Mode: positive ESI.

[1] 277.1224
strong (>30%): 277.122 [precursor]
medium (5-30%): 231.117 [C18H15+ loss of CH2O2] 249.091 [C17H13O2+ loss of C2H4] 249.127 [C18H17O+ loss of CO] 259.112 [C19H15O+ loss of H2O] 262.099 [C18H14O2+•]
weak (<5%): 231.083 236.083 244.088 263.107 [C18H15O2+ loss of CH2]
Annotation?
Ion formula C19H17O2+; adduct and structure open. Estimated probability 1.00. It comes off at 3.5 min.

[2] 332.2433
strong (>30%): 85.029 [C4H5O2+] 332.244 [precursor]
medium (5-30%): 60.081 [C3H10N+] 145.050 [C6H9O4+] 153.128 [C10H17O+]
weak (<5%): 103.039 [C4H7O3+] 135.117 [C10H15+] 144.102 255.159 [C14H23O4+ loss of C3H11NO]
Which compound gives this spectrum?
acylcarnitine; CAR 10:0;O; C17H33NO5; [M+H]+. It comes off at 3.5 min.

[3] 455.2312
strong (>30%): 69.070 [C5H9+] 111.117 [C8H15+]
medium (5-30%): 55.055 [C4H7+] 109.101 [C8H13+] 127.112 [C8H15O+]
weak (<5%): 107.086 129.127 [C8H17O+] 135.117 147.044 177.055
Annotation?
Ion formula C20H39O9S+; adduct and structure open. This ion alone may not settle the call. Estimated probability 0.91. It comes off at 3.5 min.

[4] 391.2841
strong (>30%): 337.253 [C24H33O+ loss of 3 H2O] 355.263 [C24H35O2+ loss of 2 H2O]
medium (5-30%): 95.085 [C7H11+] 107.086 [C8H11+] 149.024 [C8H5O3+] 159.117 [C12H15+] 173.132 [C13H17+] 235.094 319.242 [C24H31+ loss of H8O4] 373.276
What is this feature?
Ion formula C24H39O4+; adduct and structure open. Likely class: Steroids and steroid derivatives. Estimated probability 1.00. It comes off at 3.5 min.

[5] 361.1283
strong (>30%): 179.070 [C10H11O3+] 207.065 [C11H11O4+] 329.102 [C18H17O6+ loss of CH4O] 333.134 [C18H21O6+ loss of CO]
medium (5-30%): 147.044 [C9H7O2+] 167.070 [C9H11O3+] 175.039 [C10H7O3+] 301.107 [C17H17O5+ loss of C2H4O2] 311.090 361.127 [precursor]
Annotation?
Ion C19H21O7+, likely [M+H]+ of C19H20O7; structure open. Estimated probability 0.75. It comes off at 3.5 min.

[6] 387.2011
strong (>30%): 69.070 [C5H9+] 83.086 [C6H11+] 111.081 [C7H11O+] 125.096 [C8H13O+] 143.070 [C7H11O3+] 175.097 [C8H15O4+] 387.203 [precursor]
medium (5-30%): 55.055 [C4H7+] 97.101 [C7H13+] 189.112 [C9H17O4+]
What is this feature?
Best ion formula, uncertain: C19H31O8+. Estimated probability 0.88. It comes off at 3.6 min.

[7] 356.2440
strong (>30%): 85.029 [C4H5O2+] 135.117 [C10H15+] 356.243 [precursor]
medium (5-30%): 60.081 [C3H10N+] 71.050 [C4H7O+] 81.070 [C6H9+] 93.070 [C7H9+] 107.086 [C8H11+] 109.101 [C8H13+] 153.128 [C10H17O+]
Which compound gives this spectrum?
Lipid: CAR 12:2;O (C19H33NO5, [M+H]+). The places of the oxygens and of any double bond are not determined. It comes off at 3.6 min.

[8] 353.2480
strong (>30%): 353.247 [precursor]
medium (5-30%): 81.070 [C6H9+] 145.101 [C11H13+] 157.101 [C12H13+] 159.117 [C12H15+] 161.133 [C12H17+] 197.133 [C15H17+] 243.138 [C16H19O2+] 307.242 [C23H31+ loss of CH2O2] 335.237 [C24H31O+ loss of H2O]
Identity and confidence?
Ion formula C24H33O2+; adduct and structure open. Likely class: Steroids and steroid derivatives. Estimated probability 1.00. It comes off at 3.6 min.

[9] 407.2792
strong (>30%): 307.242 [C23H31+] 353.248 [C24H33O2+ loss of 3 H2O] 371.259 [C24H35O3+ loss of 2 H2O]
medium (5-30%): 107.086 [C8H11+] 197.132 [C15H17+] 213.164 [C16H21+] 243.138 325.253 [C23H33O+ loss of CH6O4] 335.237 [C24H31O+ loss of H8O4] 389.270 [C24H37O4+ loss of H2O]
Annotation?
Putatively 3-alpha-7-beta-12-keto (C24H38O5, [M+H]+): CC(CCC(=O)O)C1CCC2C3C(O)CC4CC(O)CCC4(C)C3CC(=O)C12C. It comes off at 3.6 min.

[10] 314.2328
strong (>30%): 85.029 [C4H5O2+] 314.233 [precursor]
medium (5-30%): 60.081 [C3H10N+] 69.070 [C5H9+] 81.070 [C6H9+] 153.127 [C10H17O+] 255.159 [C14H23O4+ loss of C3H9N]
weak (<5%): 109.101 111.117 135.117 [C10H15+]
Best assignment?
acylcarnitine; CAR 10:1; C17H31NO4; [M+H]+. It comes off at 3.6 min.

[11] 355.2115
strong (>30%): 83.086 [C6H11+] 97.101 [C7H13+] 111.081 [C7H11O+] 125.096 [C8H13O+] 175.097 [C8H15O4+] 189.112 [C9H17O4+] 355.212 [precursor]
medium (5-30%): 55.055 [C4H7+] 129.091 [C7H13O2+] 139.076 [C8H11O2+]
What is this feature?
Best ion formula, uncertain: C19H31O6+. Estimated probability 0.88. It comes off at 3.6 min.

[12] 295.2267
strong (>30%): 67.055 [C5H7+] 81.070 [C6H9+] 93.070 [C7H9+] 95.086 [C7H11+] 107.086 [C8H11+] 121.101 [C9H13+] 135.117 [C10H15+] 209.117 277.217 [C18H29O2+ loss of H2O] 295.230 [precursor]
Best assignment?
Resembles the [M+H-H2O]+ spectrum of FA 18:3;O2 (m/z 293.2111); the precursor differs by +H2. Ion formula C18H31O3+. Treat the relationship as a lead only. It comes off at 3.7 min.

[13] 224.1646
strong (>30%): 125.096 [C8H13O+ loss of C5H9NO] 134.096 [C9H12N+ loss of C4H10O2] 143.107 [C8H15O2+ loss of C5H7N] 206.154 [C13H20NO+ loss of H2O]
medium (5-30%): 71.049 [C4H7O+] 97.101 [C7H13+] 107.086 [C8H11+] 146.096 [C10H12N+ loss of C3H10O2] 188.143 [C13H18N+ loss of 2 H2O] 224.164 [precursor]
Identity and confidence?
Ion formula C13H22NO2+; adduct and structure open. Estimated probability 1.00. It comes off at 3.7 min.

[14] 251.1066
strong (>30%): 251.107 [precursor]
medium (5-30%): 91.054 [C7H7+] 105.070 [C8H9+] 107.049 [C7H7O+] 115.054 [C9H7+] 117.070 [C9H9+] 119.049 [C8H7O+] 131.049 [C9H7O+] 133.065 [C9H9O+]
weak (<5%): 145.065 [C10H9O+]
Annotation?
Ion formula C17H15O2+; adduct and structure open. Estimated probability 1.00. It comes off at 3.7 min.

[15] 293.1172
strong (>30%): 251.107 [C17H15O2+ loss of C2H2O]
medium (5-30%): 81.070 [C6H9+] 91.054 [C7H7+] 95.086 [C7H11+] 117.070 [C9H9+] 145.065 [C10H9O+] 146.073 [C10H10O+•] 275.201 293.117 [precursor]
weak (<5%): 235.076 [C16H11O2+ loss of C3H6O]
What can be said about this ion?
Ion formula C19H17O3+; adduct and structure open. Estimated probability 1.00. It comes off at 3.7 min.

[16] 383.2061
strong (>30%): 83.086 [C6H11+] 97.101 [C7H13+] 111.080 [C7H11O+] 125.096 [C8H13O+] 175.097 [C8H15O4+] 189.112 [C9H17O4+] 383.206 [precursor]
medium (5-30%): 157.086 [C8H13O3+] 213.112 [C11H17O4+] 227.128 [C12H19O4+]
Best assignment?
Best ion formula, uncertain: C20H31O7+. This ion alone may not settle the call. Estimated probability 0.53. It comes off at 3.8 min.

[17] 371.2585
strong (>30%): 353.248 [C24H33O2+ loss of H2O] 371.258 [precursor]
medium (5-30%): 95.086 [C7H11+] 111.081 [C7H11O+] 145.101 [C11H13+] 211.148 [C16H19+] 227.144 [C16H19O+] 229.159 [C16H21O+] 325.253 [C23H33O+ loss of CH2O2] 335.237 [C24H31O+ loss of 2 H2O]
What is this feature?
Ion formula C24H35O3+; adduct and structure open. Estimated probability 1.00. It comes off at 3.8 min.

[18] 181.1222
strong (>30%): 181.122 [precursor]
medium (5-30%): 93.070 [C7H9+ loss of C4H8O2] 95.086 [C7H11+ loss of C4H6O2] 107.086 [C8H11+ loss of C3H6O2] 121.101 [C9H13+ loss of C2H4O2] 135.117 [C10H15+ loss of CH2O2] 145.101 [C11H13+ loss of 2 H2O] 163.112 [C11H15O+ loss of H2O]
weak (<5%): 139.075 [C8H11O2+ loss of C3H6] 163.076
Annotation?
Neutral formula C11H16O2 ([M+H]+); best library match Dihydroactinidiolide, SMILES CC1(C)CCCC2(C)OC(=O)C=C12. It comes off at 3.8 min.

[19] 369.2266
strong (>30%): 97.101 [C7H13+] 125.096 [C8H13O+] 153.091 [C9H13O2+] 189.112 [C9H17O4+] 369.228 [precursor]
medium (5-30%): 55.055 [C4H7+] 67.055 [C5H7+] 83.086 [C6H11+] 107.086 [C8H11+] 171.102 [C9H15O3+]
Identity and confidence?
Ion formula C20H33O6+; adduct and structure open. Estimated probability 0.98. It comes off at 3.8 min.

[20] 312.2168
strong (>30%): 85.029 [C4H5O2+] 253.143 [C14H21O4+ loss of C3H9N] 312.217 [precursor]
medium (5-30%): 81.070 [C6H9+] 123.117 [C9H15+] 151.112 [C10H15O+] 169.122 [C10H17O2+]
weak (<5%): 60.081 [C3H10N+] 67.055 95.049
Which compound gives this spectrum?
Fragments are those of a acylcarnitine. Mass fits CAR 10:2, C17H29NO4, as [M+H]+. Double-bond position and branching are not determined. It comes off at 3.9 min.

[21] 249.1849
strong (>30%): 93.070 [C7H9+] 121.101 [C9H13+] 249.185 [precursor]
medium (5-30%): 67.055 [C5H7+] 79.054 [C6H7+] 81.070 [C6H9+] 95.086 [C7H11+] 107.086 [C8H11+] 133.101 [C10H13+] 135.117 [C10H15+]
Identity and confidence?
Ion formula C16H25O2+; adduct and structure open. Estimated probability 1.00. It comes off at 3.9 min.

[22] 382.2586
strong (>30%): 85.029 [C4H5O2+] 382.260 [precursor]
medium (5-30%): 60.081 [C3H10N+] 79.054 [C6H7+] 93.070 [C7H9+] 95.086 [C7H11+] 105.070 [C8H9+] 119.086 [C9H11+] 144.102 [C7H14NO2+] 161.133 [C12H17+]
What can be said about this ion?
Fragments are those of a acylcarnitine. Mass fits CAR 14:3;O, C21H35NO5, as [M+H]+. It comes off at 3.9 min.

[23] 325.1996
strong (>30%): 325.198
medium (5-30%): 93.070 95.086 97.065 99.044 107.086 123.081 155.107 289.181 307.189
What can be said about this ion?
Not annotated. It comes off at 3.9 min.

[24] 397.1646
strong (>30%): 123.044 [C7H7O2+] 147.044 [C9H7O2+] 165.055 [C9H9O3+] 175.039 [C10H7O3+] 245.117 [C15H17O3+] 327.086 [C18H15O6+ loss of C5H10] 397.165 [precursor]
medium (5-30%): 177.055 [C10H9O3+] 189.054 [C11H9O3+] 205.050 [C11H9O4+]
Which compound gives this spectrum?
Best ion formula, uncertain: C23H25O6+. Estimated probability 0.68. It comes off at 3.9 min.

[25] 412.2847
strong (>30%): 76.041 158.081 [C7H12NO3+] 209.132 [C16H17+] 227.143 [C16H19O+] 319.242 [C24H31+ loss of C2H7NO3] 337.253 [C24H33O+ loss of C2H5NO2] 412.283 [precursor]
medium (5-30%): 199.148 [C15H19+] 213.164 [C16H21+] 227.179 [C17H23+]
What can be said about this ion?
Ion C26H38NO3+, likely [M+H-2H2O]+ of C26H41NO5; structure open. Estimated probability 0.90. It comes off at 3.9 min.

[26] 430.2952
strong (>30%): 76.040 [C2H6NO2+] 209.132 [C16H17+] 319.242 [C24H31+] 337.253 [C24H33O+ loss of C2H7NO3] 412.285 [C26H38NO3+ loss of H2O]
medium (5-30%): 149.060 [C9H9O2+] 158.081 [C7H12NO3+] 199.148 [C15H19+] 213.164 [C16H21+] 227.143 [C16H19O+]
Annotation?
Ion formula C26H40NO4+; adduct and structure open. Estimated probability 1.00. It comes off at 3.9 min.

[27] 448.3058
strong (>30%): 76.040 [C2H6NO2+] 209.133 [C16H17+] 319.242 [C24H31+] 337.253 [C24H33O+] 412.285 [C26H38NO3+ loss of 2 H2O]
medium (5-30%): 158.081 [C7H12NO3+ (*C(C)CCC(=O)NCC(=O)O)] 199.148 [C15H19+] 213.164 [C16H21+] 227.144 [C16H19O+] 430.295 [C26H40NO4+ loss of H2O]
Annotation?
[M+H-H2O]+ of glycocholic acid (C26H43NO6); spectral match. CC(CCC(=O)NCC(=O)O)C1CCC2C3C(O)CC4CC(O)CCC4(C)C3CC(O)C12C. It comes off at 3.9 min.

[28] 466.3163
strong (>30%): 76.040 [C2H6NO2+] 319.243 [C24H31+] 337.253 [C24H33O+] 412.284 [C26H38NO3+ loss of 3 H2O]
medium (5-30%): 158.082 [C7H12NO3+ (*C(C)CCC(=O)NCC(=O)O)] 159.117 [C12H15+] 209.133 [C16H17+] 213.164 [C16H21+] 227.144 430.296 [C26H40NO4+ loss of 2 H2O]
What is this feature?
Putatively glycocholic acid (C26H43NO6, [M+H]+): CC(CCC(=O)NCC(=O)O)C1CCC2C3C(O)CC4CC(O)CCC4(C)C3CC(O)C12C. It comes off at 3.9 min.

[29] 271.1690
strong (>30%): 143.086 [C11H11+] 235.148 [C18H19+ loss of 2 H2O] 253.159 [C18H21O+ loss of H2O] 271.168 [precursor]
medium (5-30%): 157.101 [C12H13+] 169.101 [C13H13+] 170.109 [C13H14+•] 171.117 [C13H15+] 193.101 [C15H13+ loss of C3H10O2] 209.133 [C16H17+ loss of C2H6O2]
What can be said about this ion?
Ion formula C18H23O2+; adduct and structure open. Estimated probability 0.99. It comes off at 4.0 min.

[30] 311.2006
strong (>30%): 210.140 [C16H18+•] 311.200 [precursor]
medium (5-30%): 81.070 [C6H9+] 95.086 [C7H11+] 183.117 [C14H15+] 195.117 [C15H15+] 211.148 [C16H19+] 275.179 275.202 293.215
Which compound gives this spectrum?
Ion formula C21H27O2+; adduct and structure open. Estimated probability 0.93. It comes off at 4.0 min.

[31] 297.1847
strong (>30%): 169.101 [C13H13+] 196.125 [C15H16+•] 297.186 [precursor]
medium (5-30%): 95.086 [C7H11+] 111.080 [C7H11O+] 116.062 [C9H8+•] 117.070 [C9H9+] 197.132 [C15H17+] 227.070 261.164 [C20H21+ loss of 2 H2O]
What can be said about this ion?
Ion formula C20H25O2+; adduct and structure open. Estimated probability 0.98. It comes off at 4.0 min.

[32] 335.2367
strong (>30%): 209.132 [C16H17+] 227.143 [C16H19O+] 317.227 [C24H29+ loss of H2O] 335.238 [precursor]
medium (5-30%): 95.085 [C7H11+] 183.117 [C14H15+] 223.148 [C17H19+] 235.148 [C18H19+] 253.159 [C18H21O+ loss of C6H10] 291.211 [C22H27+ loss of C2H4O]
Annotation?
Best ion formula, uncertain: C24H31O+. Estimated probability 0.85. It comes off at 4.0 min.

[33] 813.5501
strong (>30%): 335.237 [C24H31O+] 353.247 [C24H33O2+] 371.258 [C24H35O3+]
medium (5-30%): 227.143 [C16H19O+] 235.148 [C18H19+] 245.154 [C16H21O2+] 253.159 [C18H21O+] 271.169 [C18H23O2+] 317.226 [C24H29+] 389.269 [C24H37O4+]
What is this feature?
Ion formula C48H77O10+; adduct and structure open. Likely class: Steroids and steroid derivatives. Estimated probability 1.00. It comes off at 4.0 min.
Possible structures for C24H38O5 [2M+H]+ (probability): 3-alpha-7-beta-12-keto, CC(CCC(=O)O)C1CCC2C3C(O)CC4CC(O)CCC4(C)C3CC(=O)C12C, p=0.30; something else, p=0.70

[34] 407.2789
strong (>30%): 243.138 307.242 [C23H31+] 335.237 [C24H31O+ loss of H8O4] 353.247 [C24H33O2+ loss of 3 H2O]
medium (5-30%): 147.117 [C11H15+] 197.132 [C15H17+] 213.164 [C16H21+] 271.169 371.258 [C24H35O3+ loss of 2 H2O] 389.269 [C24H37O4+ loss of H2O]
Annotation?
Putatively 3-alpha-7-beta-12-keto (C24H38O5, [M+H]+): C12CC(O)CCC1(C)C1CC(=O)C3(C)C(C(C)CCC(=O)O)CCC3C1C(O)C2. It comes off at 4.0 min.

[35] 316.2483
strong (>30%): 85.029 [C4H5O2+] 316.248 [precursor]
medium (5-30%): 60.081 [C3H10N+] 257.175 [C14H25O4+ loss of C3H9N]
weak (<5%): 155.143 [C10H19O+]
Identity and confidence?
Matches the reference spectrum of CAR 10:0: C17H33NO4, ion [M+H]+. It comes off at 4.1 min.

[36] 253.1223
strong (>30%): 211.075 [C14H11O2+ loss of C3H6] 253.122 [precursor]
medium (5-30%): 81.070 [C6H9+] 91.054 [C7H7+] 95.085 [C7H11+] 105.034 [C7H5O+] 107.049 [C7H7O+] 183.081 [C13H11O+ loss of C4H6O] 199.075 [C13H11O2+ loss of C4H6] 212.083 [C14H12O2+•]
What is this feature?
Ion formula C17H17O2+; adduct and structure open. Estimated probability 0.99. It comes off at 4.2 min.

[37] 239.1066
strong (>30%): 130.078 [C10H10+•] 239.107 [precursor]
medium (5-30%): 109.029 [C6H5O2+] 131.086 [C10H11+] 145.065 [C10H9O+ loss of C6H6O] 197.060 [C13H9O2+ loss of C3H6] 211.076 [C14H11O2+ loss of C2H4] 221.096 [C16H13O+ loss of H2O] 221.154
weak (<5%): 95.086
What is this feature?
Ion formula C16H15O2+; adduct and structure open. Estimated probability 0.99. It comes off at 4.2 min.

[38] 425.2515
strong (>30%): 163.112 [C11H15O+] 227.128 [C12H19O4+] 425.253 [precursor]
medium (5-30%): 79.054 [C6H7+] 95.086 [C7H11+] 97.101 [C7H13+] 107.086 [C8H11+] 125.096 [C8H13O+] 135.117 [C10H15+] 145.101 [C11H13+]
Annotation?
Ion C23H37O7+, likely [M+H]+ of C23H36O7; structure open. Estimated probability 0.75. It comes off at 4.2 min.

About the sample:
Sample origin: Homo sapiens
MS platform: Q Exactive
Clinical group: Staphylococcus aureus device infection
Method: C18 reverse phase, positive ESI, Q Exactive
Material: feces swab
Time: day 9
Treatment: bacteriophage therapy with antibiotics
Extract: ethanol-water (9:1)
Title: Bacteriophage
